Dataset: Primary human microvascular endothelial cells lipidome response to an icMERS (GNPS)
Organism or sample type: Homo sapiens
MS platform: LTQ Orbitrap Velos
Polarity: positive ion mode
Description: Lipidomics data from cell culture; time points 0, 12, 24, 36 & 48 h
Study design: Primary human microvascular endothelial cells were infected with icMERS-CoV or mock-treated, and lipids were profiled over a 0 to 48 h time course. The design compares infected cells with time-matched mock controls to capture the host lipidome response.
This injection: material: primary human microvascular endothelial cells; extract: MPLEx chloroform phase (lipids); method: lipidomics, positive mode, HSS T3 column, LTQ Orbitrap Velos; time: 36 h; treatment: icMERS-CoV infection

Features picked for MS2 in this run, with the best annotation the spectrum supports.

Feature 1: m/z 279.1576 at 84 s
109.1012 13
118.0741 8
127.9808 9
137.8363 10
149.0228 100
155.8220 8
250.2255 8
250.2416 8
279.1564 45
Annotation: Likely formula C16H22O4 ([M+H]+, ion C16H23O4+). Likely class: Benzene and substituted derivatives.
Annotated peaks: 279.1564: C16H23O4+ (precursor); 149.0228: C8H5O3+; 109.1012: C8H13+
Ranked candidates for C16H22O4 [M+H]+: Dibutyl phthalate, CCCCOC(=O)c1ccccc1C(=O)OCCCC (0.30); Diisobutyl phthalate, CC(C)COC(=O)c1ccccc1C(=O)OCC(C)C (0.05); Octyl hydrogen phthalate, CCCCCCCCOC(=O)c1ccccc1C(=O)O (0.05); other (0.60)

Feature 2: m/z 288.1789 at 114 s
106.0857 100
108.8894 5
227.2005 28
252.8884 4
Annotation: The ion is C14H26NO5+.
Annotated peaks: 106.0857: C4H12NO2+

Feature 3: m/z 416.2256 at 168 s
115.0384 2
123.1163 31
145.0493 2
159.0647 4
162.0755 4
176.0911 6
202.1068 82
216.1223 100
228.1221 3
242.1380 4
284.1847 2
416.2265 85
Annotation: Tentative composition C20H34NO8+.
Annotated peaks: 416.2265: C20H34NO8+ (precursor); 242.1380: C12H20NO4+; 216.1223: C10H18NO4+; 202.1068: C9H16NO4+; 176.0911: C7H14NO4+; 159.0647: C7H11O4+; 123.1163: C9H15+

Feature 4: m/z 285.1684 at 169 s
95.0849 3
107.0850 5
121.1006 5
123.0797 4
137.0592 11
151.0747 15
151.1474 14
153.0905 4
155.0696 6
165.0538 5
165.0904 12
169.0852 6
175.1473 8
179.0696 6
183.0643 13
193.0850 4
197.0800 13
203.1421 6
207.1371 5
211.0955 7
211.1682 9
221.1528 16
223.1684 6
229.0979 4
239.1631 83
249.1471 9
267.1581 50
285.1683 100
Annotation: Likely formula C15H24O5 ([M+H]+, ion C15H25O5+).
Annotated peaks: 285.1683: C15H25O5+ (precursor); 267.1581: C15H23O4+ (loss of H2O); 249.1471: C15H21O3+ (loss of 2 H2O); 239.1631: C14H23O3+ (loss of CH2O2); 223.1684: C14H23O2+ (loss of CH2O3); 221.1528: C14H21O2+ (loss of CH2O2 + H2O); 211.1682: C13H23O2+ (loss of C2H2O3); 211.0955: C11H15O4+ (loss of C4H10O); 207.1371: C13H19O2+ (loss of C2H6O3); 203.1421: C14H19O+ (loss of CH6O4); 197.0800: C10H13O4+ (loss of C5H12O); 183.0643: C9H11O4+; 175.1473: C13H19+; 169.0852: C9H13O3+; 165.0904: C10H13O2+; 155.0696: C8H11O3+; 153.0905: C9H13O2+; 151.1474: C11H19+; 151.0747: C9H11O2+; 137.0592: C8H9O2+; 123.0797: C8H11O+; 121.1006: C9H13+; 107.0850: C8H11+; 95.0849: C7H11+

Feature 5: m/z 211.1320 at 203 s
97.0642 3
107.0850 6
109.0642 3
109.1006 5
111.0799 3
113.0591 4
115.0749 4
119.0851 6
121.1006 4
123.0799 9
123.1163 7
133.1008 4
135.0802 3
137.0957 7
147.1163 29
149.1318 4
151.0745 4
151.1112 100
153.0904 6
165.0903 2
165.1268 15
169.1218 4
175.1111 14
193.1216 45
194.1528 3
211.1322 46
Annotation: Likely formula C12H18O3 ([M+H]+, ion C12H19O3+).
Annotated peaks: 211.1322: C12H19O3+ (precursor); 193.1216: C12H17O2+ (loss of H2O); 175.1111: C12H15O+ (loss of 2 H2O); 165.1268: C11H17O+ (loss of CH2O2); 153.0904: C9H13O2+ (loss of C3H6O); 151.1112: C10H15O+ (loss of C2H4O2); 147.1163: C11H15+ (loss of CH2O2 + H2O); 137.0957: C9H13O+ (loss of C3H6O2); 123.1163: C9H15+ (loss of C3H4O3); 123.0799: C8H11O+ (loss of C4H8O2); 121.1006: C9H13+ (loss of C3H6O3); 119.0851: C9H11+ (loss of C3H8O3); 115.0749: C6H11O2+ (loss of C6H8O); 109.1006: C8H13+; 107.0850: C8H11+

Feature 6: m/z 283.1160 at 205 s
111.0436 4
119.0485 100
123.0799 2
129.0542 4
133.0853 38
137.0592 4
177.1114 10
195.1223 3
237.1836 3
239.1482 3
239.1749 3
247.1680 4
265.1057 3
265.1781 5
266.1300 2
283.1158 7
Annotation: The ion is C14H19O6+.
Annotated peaks: 283.1158: C14H19O6+ (precursor); 137.0592: C8H9O2+; 133.0853: C6H13O3+; 119.0485: C8H7O+; 111.0436: C6H7O2+

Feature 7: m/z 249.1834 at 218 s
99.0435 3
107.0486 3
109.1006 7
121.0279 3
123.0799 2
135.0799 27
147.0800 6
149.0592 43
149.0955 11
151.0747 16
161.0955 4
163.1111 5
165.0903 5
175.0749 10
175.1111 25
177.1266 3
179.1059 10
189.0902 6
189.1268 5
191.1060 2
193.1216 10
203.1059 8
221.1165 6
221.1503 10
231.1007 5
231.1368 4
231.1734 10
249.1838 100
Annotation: Likely formula C16H24O2 ([M+H]+, ion C16H25O2+).
Annotated peaks: 249.1838: C16H25O2+ (precursor); 231.1734: C16H23O+ (loss of H2O); 193.1216: C12H17O2+ (loss of C4H8); 191.1060: C12H15O2+ (loss of C4H10); 189.1268: C13H17O+ (loss of C3H8O); 179.1059: C11H15O2+ (loss of C5H10); 177.1266: C12H17O+ (loss of C4H8O); 175.1111: C12H15O+ (loss of C4H10O); 165.0903: C10H13O2+ (loss of C6H12); 163.1111: C11H15O+ (loss of C5H10O); 161.0955: C11H13O+ (loss of C5H12O); 151.0747: C9H11O2+ (loss of C7H14); 149.0955: C10H13O+; 149.0592: C9H9O2+; 147.0800: C10H11O+; 135.0799: C9H11O+; 123.0799: C8H11O+; 121.0279: C7H5O2+; 109.1006: C8H13+; 107.0486: C7H7O+; 99.0435: C5H7O2+

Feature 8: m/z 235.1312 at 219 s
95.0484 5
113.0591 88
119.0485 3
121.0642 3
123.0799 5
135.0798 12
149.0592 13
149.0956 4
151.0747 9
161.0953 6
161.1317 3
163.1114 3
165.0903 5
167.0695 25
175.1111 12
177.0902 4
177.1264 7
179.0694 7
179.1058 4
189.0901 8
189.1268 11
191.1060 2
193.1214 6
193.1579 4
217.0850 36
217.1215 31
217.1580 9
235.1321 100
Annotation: Likely formula C14H18O3 ([M+H]+, ion C14H19O3+).
Annotated peaks: 235.1321: C14H19O3+ (precursor); 217.1215: C14H17O2+ (loss of H2O); 193.1214: C12H17O2+ (loss of C2H2O); 189.1268: C13H17O+ (loss of CH2O2); 189.0901: C12H13O2+ (loss of C2H6O); 179.1058: C11H15O2+ (loss of C3H4O); 179.0694: C10H11O3+ (loss of C4H8); 177.1264: C12H17O+ (loss of C2H2O2); 177.0902: C11H13O2+ (loss of C3H6O); 175.1111: C12H15O+ (loss of C2H4O2); 167.0695: C9H11O3+ (loss of C5H8); 165.0903: C10H13O2+ (loss of C4H6O); 161.0953: C11H13O+ (loss of C3H6O2); 151.0747: C9H11O2+ (loss of C5H8O); 149.0956: C10H13O+ (loss of C4H6O2); 149.0592: C9H9O2+ (loss of C5H10O); 135.0798: C9H11O+; 123.0799: C8H11O+; 113.0591: C6H9O2+; 95.0484: C6H7O+

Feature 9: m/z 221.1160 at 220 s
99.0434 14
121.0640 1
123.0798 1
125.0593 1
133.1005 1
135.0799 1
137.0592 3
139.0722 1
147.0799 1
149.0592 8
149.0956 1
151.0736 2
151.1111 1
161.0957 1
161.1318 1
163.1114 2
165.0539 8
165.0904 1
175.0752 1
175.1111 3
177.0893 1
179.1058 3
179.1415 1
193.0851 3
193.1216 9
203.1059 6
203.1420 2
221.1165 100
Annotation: The ion is C13H17O3+.
Annotated peaks: 221.1165: C13H17O3+ (precursor); 203.1059: C13H15O2+ (loss of H2O); 193.1216: C12H17O2+ (loss of CO); 193.0851: C11H13O3+ (loss of C2H4); 179.1058: C11H15O2+ (loss of C2H2O); 177.0893: C11H13O2+ (loss of C2H4O); 175.1111: C12H15O+ (loss of CH2O2); 175.0752: C11H11O2+ (loss of C2H6O); 165.0904: C10H13O2+ (loss of C3H4O); 165.0539: C9H9O3+ (loss of C4H8); 163.1114: C11H15O+ (loss of C2H2O2); 161.0957: C11H13O+ (loss of C2H4O2); 151.1111: C10H15O+ (loss of C3H2O2); 149.0956: C10H13O+ (loss of C3H4O2); 149.0592: C9H9O2+ (loss of C4H8O); 147.0799: C10H11O+ (loss of C3H6O2); 137.0592: C8H9O2+ (loss of C5H8O); 135.0799: C9H11O+ (loss of C4H6O2); 133.1005: C10H13+ (loss of C3H4O3); 125.0593: C7H9O2+ (loss of C6H8O); 123.0798: C8H11O+ (loss of C5H6O2); 121.0640: C8H9O+; 99.0434: C5H7O2+

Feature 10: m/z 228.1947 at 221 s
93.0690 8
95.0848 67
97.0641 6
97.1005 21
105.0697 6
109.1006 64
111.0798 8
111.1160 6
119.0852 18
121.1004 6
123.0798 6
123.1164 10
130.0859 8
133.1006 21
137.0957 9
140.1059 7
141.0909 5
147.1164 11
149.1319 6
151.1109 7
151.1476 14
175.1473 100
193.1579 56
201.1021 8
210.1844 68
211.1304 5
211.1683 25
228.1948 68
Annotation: The ion is C13H26NO2+.
Annotated peaks: 228.1948: C13H26NO2+ (precursor); 211.1683: C13H23O2+ (loss of NH3); 210.1844: C13H24NO+ (loss of H2O); 193.1579: C13H21O+ (loss of H2O + NH3); 175.1473: C13H19+ (loss of 2 H2O + NH3); 151.1476: C11H19+ (loss of C2H7NO2); 151.1109: C10H15O+ (loss of C3H11NO); 149.1319: C11H17+ (loss of C2H9NO2); 147.1164: C11H15+ (loss of C2H11NO2); 141.0909: C8H13O2+ (loss of C5H13N); 140.1059: C8H14NO+ (loss of C5H12O); 133.1006: C10H13+ (loss of C3H13NO2); 130.0859: C6H12NO2+ (loss of C7H14); 123.1164: C9H15+; 123.0798: C8H11O+; 121.1004: C9H13+; 119.0852: C9H11+; 111.1160: C8H15+; 111.0798: C7H11O+; 109.1006: C8H13+; 105.0697: C8H9+; 97.1005: C7H13+; 97.0641: C6H9O+; 95.0848: C7H11+; 93.0690: C7H9+

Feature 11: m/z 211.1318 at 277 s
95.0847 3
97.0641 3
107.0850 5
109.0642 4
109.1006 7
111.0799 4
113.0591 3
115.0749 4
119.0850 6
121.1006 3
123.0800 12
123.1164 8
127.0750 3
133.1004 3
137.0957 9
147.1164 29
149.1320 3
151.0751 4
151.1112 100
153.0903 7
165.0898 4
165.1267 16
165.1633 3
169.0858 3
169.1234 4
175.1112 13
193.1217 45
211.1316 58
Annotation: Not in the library, but it fragments like Methyl jasmonate (CCC=CCC1C(=O)CCC1CC(=O)OC) offset by -14.0157 = -CH2. So [M+H]+ of C12H18O3. The scaffold is a hypothesis.
Annotated peaks: 211.1316: C12H19O3+ (precursor); 193.1217: C12H17O2+ (loss of H2O); 175.1112: C12H15O+ (loss of 2 H2O); 169.0858: C9H13O3+ (loss of C3H6); 165.1267: C11H17O+ (loss of CH2O2); 165.0898: C10H13O2+ (loss of C2H6O); 151.1112: C10H15O+ (loss of C2H4O2); 151.0751: C9H11O2+ (loss of C3H8O); 149.1320: C11H17+ (loss of CH2O3); 147.1164: C11H15+ (loss of CH2O2 + H2O); 137.0957: C9H13O+ (loss of C3H6O2); 133.1004: C10H13+ (loss of C2H6O3); 123.1164: C9H15+ (loss of C3H4O3); 123.0800: C8H11O+ (loss of C4H8O2); 121.1006: C9H13+ (loss of C3H6O3); 119.0850: C9H11+ (loss of C3H8O3); 111.0799: C7H11O+; 109.1006: C8H13+; 109.0642: C7H9O+; 107.0850: C8H11+; 97.0641: C6H9O+; 95.0847: C7H11+

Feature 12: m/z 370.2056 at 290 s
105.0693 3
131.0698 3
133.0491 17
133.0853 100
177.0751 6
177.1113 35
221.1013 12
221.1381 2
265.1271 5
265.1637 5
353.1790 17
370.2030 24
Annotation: Formula C15H28O9 ([M+NH4]+), rings plus double bonds: 2. No structure assigned.
Annotated peaks: 370.2030: C15H32NO9+ (precursor); 353.1790: C15H29O9+ (loss of NH3); 265.1637: C12H25O6+; 265.1271: C11H21O7+; 221.1013: C9H17O6+; 177.1113: C8H17O4+; 177.0751: C7H13O5+; 133.0853: C6H13O3+; 133.0491: C5H9O4+

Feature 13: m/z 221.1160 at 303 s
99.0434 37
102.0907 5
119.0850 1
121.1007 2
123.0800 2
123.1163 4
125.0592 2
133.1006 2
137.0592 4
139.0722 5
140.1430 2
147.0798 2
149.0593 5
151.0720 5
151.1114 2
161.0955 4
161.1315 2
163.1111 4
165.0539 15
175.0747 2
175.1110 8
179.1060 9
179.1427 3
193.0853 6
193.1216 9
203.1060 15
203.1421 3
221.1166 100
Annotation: The ion is C13H17O3+.
Annotated peaks: 221.1166: C13H17O3+ (precursor); 203.1060: C13H15O2+ (loss of H2O); 193.1216: C12H17O2+ (loss of CO); 193.0853: C11H13O3+ (loss of C2H4); 179.1060: C11H15O2+ (loss of C2H2O); 175.1110: C12H15O+ (loss of CH2O2); 175.0747: C11H11O2+ (loss of C2H6O); 165.0539: C9H9O3+ (loss of C4H8); 163.1111: C11H15O+ (loss of C2H2O2); 161.0955: C11H13O+ (loss of C2H4O2); 151.1114: C10H15O+ (loss of C3H2O2); 149.0593: C9H9O2+ (loss of C4H8O); 147.0798: C10H11O+ (loss of C3H6O2); 137.0592: C8H9O2+ (loss of C5H8O); 133.1006: C10H13+ (loss of C3H4O3); 125.0592: C7H9O2+ (loss of C6H8O); 123.1163: C9H15+ (loss of C4H2O3); 123.0800: C8H11O+ (loss of C5H6O2); 121.1007: C9H13+; 119.0850: C9H11+; 99.0434: C5H7O2+

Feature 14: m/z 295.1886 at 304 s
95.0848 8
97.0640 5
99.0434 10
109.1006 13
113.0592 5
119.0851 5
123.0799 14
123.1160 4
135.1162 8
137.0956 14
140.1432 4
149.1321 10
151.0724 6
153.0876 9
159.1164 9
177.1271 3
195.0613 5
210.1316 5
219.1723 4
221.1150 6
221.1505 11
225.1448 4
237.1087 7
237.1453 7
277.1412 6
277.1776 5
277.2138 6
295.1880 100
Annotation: The ion is C17H27O4+.
Annotated peaks: 295.1880: C17H27O4+ (precursor); 277.1776: C17H25O3+ (loss of H2O); 177.1271: C12H17O+; 159.1164: C12H15+; 149.1321: C11H17+; 137.0956: C9H13O+; 135.1162: C10H15+; 123.1160: C9H15+; 123.0799: C8H11O+; 119.0851: C9H11+; 113.0592: C6H9O2+; 109.1006: C8H13+; 99.0434: C5H7O2+; 97.0640: C6H9O+; 95.0848: C7H11+

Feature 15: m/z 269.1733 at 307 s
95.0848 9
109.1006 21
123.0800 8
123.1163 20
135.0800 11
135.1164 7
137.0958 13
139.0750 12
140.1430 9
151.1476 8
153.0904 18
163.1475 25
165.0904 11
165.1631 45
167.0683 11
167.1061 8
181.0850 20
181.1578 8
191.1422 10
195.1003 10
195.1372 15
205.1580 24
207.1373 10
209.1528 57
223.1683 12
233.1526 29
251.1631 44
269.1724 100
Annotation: The ion is C15H25O4+.
Annotated peaks: 269.1724: C15H25O4+ (precursor); 251.1631: C15H23O3+ (loss of H2O); 233.1526: C15H21O2+ (loss of 2 H2O); 223.1683: C14H23O2+ (loss of CH2O2); 209.1528: C13H21O2+ (loss of C2H4O2); 207.1373: C13H19O2+ (loss of C2H6O2); 205.1580: C14H21O+ (loss of CH2O2 + H2O); 195.1372: C12H19O2+ (loss of C3H6O2); 195.1003: C11H15O3+ (loss of C4H10O); 191.1422: C13H19O+ (loss of C2H6O3); 181.1578: C12H21O+ (loss of C3H4O3); 181.0850: C10H13O3+ (loss of C5H12O); 167.1061: C10H15O2+; 165.1631: C12H21+; 165.0904: C10H13O2+; 163.1475: C12H19+; 153.0904: C9H13O2+; 151.1476: C11H19+; 139.0750: C8H11O2+; 137.0958: C9H13O+; 135.1164: C10H15+; 135.0800: C9H11O+; 123.1163: C9H15+; 123.0800: C8H11O+; 109.1006: C8H13+; 95.0848: C7H11+

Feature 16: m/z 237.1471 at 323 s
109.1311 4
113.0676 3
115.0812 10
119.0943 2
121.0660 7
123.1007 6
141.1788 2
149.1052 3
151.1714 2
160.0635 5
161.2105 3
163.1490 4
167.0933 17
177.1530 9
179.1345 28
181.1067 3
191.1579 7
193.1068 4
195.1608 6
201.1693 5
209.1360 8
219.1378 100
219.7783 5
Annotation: The ion is C14H21O3+.
Annotated peaks: 219.1378: C14H19O2+ (loss of H2O)

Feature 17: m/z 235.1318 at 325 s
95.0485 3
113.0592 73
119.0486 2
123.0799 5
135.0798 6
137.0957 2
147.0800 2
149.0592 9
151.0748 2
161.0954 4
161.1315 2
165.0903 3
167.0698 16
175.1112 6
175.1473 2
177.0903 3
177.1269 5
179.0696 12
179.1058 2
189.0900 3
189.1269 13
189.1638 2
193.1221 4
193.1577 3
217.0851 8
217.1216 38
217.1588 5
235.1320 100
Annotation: The ion is C14H19O3+.
Annotated peaks: 235.1320: C14H19O3+ (precursor); 217.1216: C14H17O2+ (loss of H2O); 193.1221: C12H17O2+ (loss of C2H2O); 189.1269: C13H17O+ (loss of CH2O2); 189.0900: C12H13O2+ (loss of C2H6O); 179.0696: C10H11O3+ (loss of C4H8); 177.1269: C12H17O+ (loss of C2H2O2); 177.0903: C11H13O2+ (loss of C3H6O); 175.1112: C12H15O+ (loss of C2H4O2); 167.0698: C9H11O3+ (loss of C5H8); 161.0954: C11H13O+ (loss of C3H6O2); 149.0592: C9H9O2+ (loss of C5H10O); 135.0798: C9H11O+; 123.0799: C8H11O+; 113.0592: C6H9O2+

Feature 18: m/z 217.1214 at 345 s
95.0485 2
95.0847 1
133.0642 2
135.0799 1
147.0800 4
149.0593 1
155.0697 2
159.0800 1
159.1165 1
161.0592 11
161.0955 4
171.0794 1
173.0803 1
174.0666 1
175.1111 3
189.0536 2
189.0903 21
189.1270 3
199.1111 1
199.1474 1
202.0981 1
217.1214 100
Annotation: The ion is C14H17O2+.
Annotated peaks: 217.1214: C14H17O2+ (precursor); 199.1111: C14H15O+ (loss of H2O); 189.1270: C13H17O+ (loss of CO); 189.0903: C12H13O2+ (loss of C2H4); 175.1111: C12H15O+ (loss of C2H2O); 161.0955: C11H13O+ (loss of C3H4O); 161.0592: C10H9O2+ (loss of C4H8); 159.1165: C12H15+ (loss of C2H2O2); 159.0800: C11H11O+ (loss of C3H6O); 149.0593: C9H9O2+ (loss of C5H8); 147.0800: C10H11O+ (loss of C4H6O); 135.0799: C9H11O+ (loss of C5H6O); 133.0642: C9H9O+ (loss of C5H8O); 95.0485: C6H7O+

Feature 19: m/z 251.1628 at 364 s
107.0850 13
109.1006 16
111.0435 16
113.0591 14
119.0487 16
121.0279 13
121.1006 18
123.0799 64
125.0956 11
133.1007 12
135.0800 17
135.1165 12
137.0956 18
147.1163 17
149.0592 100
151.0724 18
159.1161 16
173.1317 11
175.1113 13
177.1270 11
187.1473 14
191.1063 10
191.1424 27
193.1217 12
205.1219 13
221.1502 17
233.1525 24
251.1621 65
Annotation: The ion is C15H23O3+.
Annotated peaks: 251.1621: C15H23O3+ (precursor); 233.1525: C15H21O2+ (loss of H2O); 205.1219: C13H17O2+ (loss of C2H6O); 193.1217: C12H17O2+ (loss of C3H6O); 191.1424: C13H19O+ (loss of C2H4O2); 191.1063: C12H15O2+ (loss of C3H8O); 187.1473: C14H19+ (loss of CH2O2 + H2O); 177.1270: C12H17O+ (loss of C3H6O2); 175.1113: C12H15O+ (loss of C3H8O2); 173.1317: C13H17+ (loss of C2H6O3); 159.1161: C12H15+ (loss of C3H8O3); 149.0592: C9H9O2+; 147.1163: C11H15+; 137.0956: C9H13O+; 135.1165: C10H15+; 135.0800: C9H11O+; 133.1007: C10H13+; 125.0956: C8H13O+; 123.0799: C8H11O+; 121.1006: C9H13+; 121.0279: C7H5O2+; 119.0487: C8H7O+; 113.0591: C6H9O2+; 111.0435: C6H7O2+; 109.1006: C8H13+; 107.0850: C8H11+

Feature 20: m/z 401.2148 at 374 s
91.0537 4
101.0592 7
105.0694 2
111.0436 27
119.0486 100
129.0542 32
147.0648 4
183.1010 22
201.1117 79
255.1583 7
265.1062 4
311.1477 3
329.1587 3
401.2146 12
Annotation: The ion is C20H33O8+. Likely class: Carboxylic acids and derivatives.
Annotated peaks: 401.2146: C20H33O8+ (precursor); 255.1583: C14H23O4+; 201.1117: C10H17O4+; 183.1010: C10H15O3+; 147.0648: C6H11O4+; 129.0542: C6H9O3+; 119.0486: C8H7O+; 111.0436: C6H7O2+; 101.0592: C5H9O2+
